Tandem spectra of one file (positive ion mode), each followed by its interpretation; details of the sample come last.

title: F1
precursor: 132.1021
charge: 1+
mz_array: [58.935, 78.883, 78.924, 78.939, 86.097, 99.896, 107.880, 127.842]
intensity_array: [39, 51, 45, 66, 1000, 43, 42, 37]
Ion C6H14NO2+, likely [M+H]+ of C6H13NO2; structure open. Likely class: Carboxylic acids and derivatives. (p = 0.95). RT 1209 s.
Chance of each structure for C6H13NO2 [M+H]+: 0.29 Isoleucine, CCC(C)C(N)C(=O)O; 0.05 Leucine, CC(C)CC(N)C(=O)O; 0.66 something else
Fragment ions: 86.097 C5H12N+

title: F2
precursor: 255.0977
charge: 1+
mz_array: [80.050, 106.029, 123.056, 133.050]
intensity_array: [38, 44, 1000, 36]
[M]+ of Nicotinamide riboside (C11H15N2O5); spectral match. NC(=O)c1ccc[n+](C2OC(CO)C(O)C2O)c1. Class: Organic oxygen compounds > Organooxygen compounds. RT 1128 s.
Fragment ions: 123.056 C6H7N2O+; 133.050 C5H9O4+

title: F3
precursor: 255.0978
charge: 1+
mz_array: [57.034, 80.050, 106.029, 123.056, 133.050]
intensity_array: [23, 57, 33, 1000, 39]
[M]+ of C11H15N2O5: Nicotinamide riboside, NC(=O)c1ccc[n+](C2OC(CO)C(O)C2O)c1. Likely class: Organooxygen compounds. (p = 0.94). RT 1151 s.
Chance of each structure for C11H15N2O5 [M]+: 0.94 Nicotinamide riboside, NC(=O)c1ccc[n+](C2OC(CO)C(O)C2O)c1; 0.06 something else
Fragment ions: 80.050 C5H6N+; 123.056 C6H7N2O+

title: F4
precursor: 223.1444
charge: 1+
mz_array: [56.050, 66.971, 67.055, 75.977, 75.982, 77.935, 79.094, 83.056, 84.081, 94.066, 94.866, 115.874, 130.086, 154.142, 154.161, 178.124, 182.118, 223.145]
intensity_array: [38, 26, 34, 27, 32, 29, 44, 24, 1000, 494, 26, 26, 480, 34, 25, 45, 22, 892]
The ion is C12H19N2O2+. Likely class: Carboxylic acids and derivatives. (p = 1.00). RT 990 s.
Fragment ions: 84.081 C5H10N+; 94.066 C6H8N+; 130.086 C6H12NO2+; 178.124 C11H16NO+; 223.145 C12H19N2O2+ (precursor)

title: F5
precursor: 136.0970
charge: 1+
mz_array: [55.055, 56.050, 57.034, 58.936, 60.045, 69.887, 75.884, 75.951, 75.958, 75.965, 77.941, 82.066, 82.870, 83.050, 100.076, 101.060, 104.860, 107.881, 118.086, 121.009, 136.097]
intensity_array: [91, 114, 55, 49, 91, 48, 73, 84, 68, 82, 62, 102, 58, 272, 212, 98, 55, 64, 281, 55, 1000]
Ion C5H14NO3+, likely [M+H]+ of C5H13NO3; structure open. (p = 0.93). RT 959 s.
Chance of each structure for C5H13NO3 [M+H]+: 0.06 4-aminopentane-1,2,3-triol, CC(N)C(O)C(O)CO; 0.04 1-aminopentane-2,3,4-triol, CC(O)C(O)C(O)CN; 0.04 3-aminopentane-1,2,4-triol, CC(O)C(N)C(O)CO; 0.04 2-aminopentane-1,3,4-triol, CC(O)C(O)C(N)CO; 0.82 something else
Fragment ions: 55.055 C4H7+; 56.050 C3H6N+; 57.034 C3H5O+; 60.045 C2H6NO+; 82.066 C5H8N+; 83.050 C5H7O+; 100.076 C5H10NO+; 101.060 C5H9O2+; 118.086 C5H12NO2+; 136.097 C5H14NO3+ (precursor)

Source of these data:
Source: Homo sapiens
Instrument: Thermo Q Exactive HF hybrid Orbitrap
Material: feces
Clinical group: not peanut allergic (tolerant)
This injection: allergic infant: Tolerant 8 yrs; chromatography: HILIC; SeQuant ZIC-pHILIC (150 x 2.1 mm,5um)
Study: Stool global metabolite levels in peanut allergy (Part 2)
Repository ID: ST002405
